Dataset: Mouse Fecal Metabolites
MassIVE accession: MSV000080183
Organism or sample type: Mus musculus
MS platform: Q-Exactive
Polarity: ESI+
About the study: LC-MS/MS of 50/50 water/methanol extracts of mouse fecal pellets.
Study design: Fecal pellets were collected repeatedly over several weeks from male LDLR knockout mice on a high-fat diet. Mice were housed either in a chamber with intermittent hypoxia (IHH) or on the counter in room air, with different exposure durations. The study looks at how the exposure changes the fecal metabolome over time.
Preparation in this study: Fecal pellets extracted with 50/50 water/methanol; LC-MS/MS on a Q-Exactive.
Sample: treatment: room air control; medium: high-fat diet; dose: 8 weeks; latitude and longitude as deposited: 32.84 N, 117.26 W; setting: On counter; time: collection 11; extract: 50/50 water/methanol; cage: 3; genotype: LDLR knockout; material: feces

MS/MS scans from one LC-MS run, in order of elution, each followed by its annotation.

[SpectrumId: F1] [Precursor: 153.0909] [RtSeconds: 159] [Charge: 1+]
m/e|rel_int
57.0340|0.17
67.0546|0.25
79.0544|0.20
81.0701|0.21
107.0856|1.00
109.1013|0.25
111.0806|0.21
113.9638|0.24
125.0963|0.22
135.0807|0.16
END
The ion is C9H13O2+. Estimated probability 1.00.
Fragment ions: m/z 57.0340 C3H5O+ (loss of C6H8O); m/z 67.0546 C5H7+ (loss of C4H6O2); m/z 79.0544 C6H7+ (loss of C3H6O2); m/z 81.0701 C6H9+ (loss of C3H4O2); m/z 107.0856 C8H11+ (loss of CH2O2); m/z 109.1013 C8H13+ (loss of CO2); m/z 111.0806 C7H11O+ (loss of C2H2O); m/z 125.0963 C8H13O+ (loss of CO); m/z 135.0807 C9H11O+ (loss of H2O)

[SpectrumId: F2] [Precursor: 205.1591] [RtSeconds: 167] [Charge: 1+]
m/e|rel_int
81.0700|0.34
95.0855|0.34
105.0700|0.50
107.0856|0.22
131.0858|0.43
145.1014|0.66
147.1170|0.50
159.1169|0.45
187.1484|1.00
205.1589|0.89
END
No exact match. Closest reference: 2-[(2R,8S,8aR)-8,8a-dimethyl-2,3,5,6,7,8-hexahydro-1H-naphthalen-2-yl]prop-2-enoic acid, C=C(C(=O)O)C1CC=C2CCCC(C)C2(C)C1 ([M+H-H2O]+ 217.1587), shifted by -12.0000 (-C). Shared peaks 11, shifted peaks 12. That gives C14H21O+. Treat the relationship as a lead only.
Fragment ions: m/z 81.0700 C6H9+; m/z 95.0855 C7H11+; m/z 105.0700 C8H9+; m/z 107.0856 C8H11+ (loss of C6H10O); m/z 131.0858 C10H11+ (loss of C4H10O); m/z 145.1014 C11H13+ (loss of C3H8O); m/z 147.1170 C11H15+ (loss of C3H6O); m/z 159.1169 C12H15+ (loss of C2H6O); m/z 187.1484 C14H19+ (loss of H2O); m/z 205.1589 precursor

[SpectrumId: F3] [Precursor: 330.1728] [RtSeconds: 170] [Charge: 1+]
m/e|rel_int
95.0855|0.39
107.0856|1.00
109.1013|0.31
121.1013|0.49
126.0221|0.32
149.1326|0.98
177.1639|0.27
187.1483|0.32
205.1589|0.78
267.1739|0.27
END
Best formula C16H27NO4S as [M+H]+; not identified further.
Fragment ions: m/z 95.0855 C7H11+; m/z 107.0856 C8H11+; m/z 109.1013 C8H13+; m/z 126.0221 C2H8NO3S+; m/z 149.1326 C11H17+; m/z 177.1639 C13H21+; m/z 187.1483 C14H19+; m/z 205.1589 C14H21O+

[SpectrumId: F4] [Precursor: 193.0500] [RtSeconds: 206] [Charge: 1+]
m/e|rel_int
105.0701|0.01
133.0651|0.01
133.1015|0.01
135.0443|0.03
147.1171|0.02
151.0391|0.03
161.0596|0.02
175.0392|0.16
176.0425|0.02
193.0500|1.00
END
Ion C10H9O4+, likely [M+H]+ of C10H8O4; structure open. Estimated probability 0.94.
Fragment ions: m/z 105.0701 C8H9+ (loss of C2O4); m/z 135.0443 C8H7O2+ (loss of C2H2O2); m/z 151.0391 C8H7O3+ (loss of C2H2O); m/z 175.0392 C10H7O3+ (loss of H2O); m/z 193.0500 precursor
Ranked candidates for C10H8O4 [M+H]+: 1H-2-benzopyran-1-one, 6,8-dihydroxy-3-methyl-, Cc1cc2cc(O)cc(O)c2c(=O)o1 13%; none of these 87%

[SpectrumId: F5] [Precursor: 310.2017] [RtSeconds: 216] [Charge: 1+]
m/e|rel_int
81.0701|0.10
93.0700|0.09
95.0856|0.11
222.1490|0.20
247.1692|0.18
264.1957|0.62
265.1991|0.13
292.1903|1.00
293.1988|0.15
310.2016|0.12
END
The ion is C17H28NO4+. Estimated probability 0.92.
Fragment ions: m/z 81.0701 C6H9+; m/z 93.0700 C7H9+; m/z 95.0856 C7H11+; m/z 222.1490 C13H20NO2+ (loss of C4H8O2); m/z 247.1692 C16H23O2+ (loss of CH5NO2); m/z 264.1957 C16H26NO2+ (loss of CH2O2); m/z 292.1903 C17H26NO3+ (loss of H2O); m/z 293.1988 C17H27NO3+•; m/z 310.2016 precursor

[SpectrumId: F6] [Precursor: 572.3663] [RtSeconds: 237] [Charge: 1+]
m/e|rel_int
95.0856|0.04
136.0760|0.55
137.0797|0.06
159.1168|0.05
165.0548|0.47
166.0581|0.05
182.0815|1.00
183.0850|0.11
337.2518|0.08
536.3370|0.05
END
No annotation.

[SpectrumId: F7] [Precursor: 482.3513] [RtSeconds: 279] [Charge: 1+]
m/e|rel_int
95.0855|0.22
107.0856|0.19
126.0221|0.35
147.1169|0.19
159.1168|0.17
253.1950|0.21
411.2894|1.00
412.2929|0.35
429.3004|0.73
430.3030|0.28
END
Ion C27H48NO6+, likely [M+NH4]+ of C27H44O6; structure open. Estimated probability 0.98.
Fragment ions: m/z 95.0855 C7H11+; m/z 107.0856 C8H11+; m/z 147.1169 C11H15+; m/z 159.1168 C12H15+; m/z 253.1950 C19H25+; m/z 411.2894 C27H39O3+ (loss of H9NO3); m/z 429.3004 C27H41O4+ (loss of 2 H2O + NH3)

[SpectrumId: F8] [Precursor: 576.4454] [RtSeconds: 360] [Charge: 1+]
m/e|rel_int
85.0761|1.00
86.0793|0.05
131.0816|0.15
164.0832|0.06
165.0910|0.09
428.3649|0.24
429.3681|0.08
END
Unknown.

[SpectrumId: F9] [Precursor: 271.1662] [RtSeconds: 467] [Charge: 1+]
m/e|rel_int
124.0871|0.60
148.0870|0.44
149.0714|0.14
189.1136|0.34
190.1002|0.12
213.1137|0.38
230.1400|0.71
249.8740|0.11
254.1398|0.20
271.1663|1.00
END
The ion is C14H19N6+. This ion alone may not settle the call. Estimated probability 0.97.
Fragment ions: m/z 124.0871 C6H10N3+; m/z 148.0870 C8H10N3+; m/z 189.1136 C10H13N4+ (loss of C4H6N2); m/z 213.1137 C12H13N4+ (loss of C2H6N2); m/z 230.1400 C12H16N5+ (loss of C2H3N); m/z 254.1398 C14H16N5+ (loss of NH3); m/z 271.1663 precursor
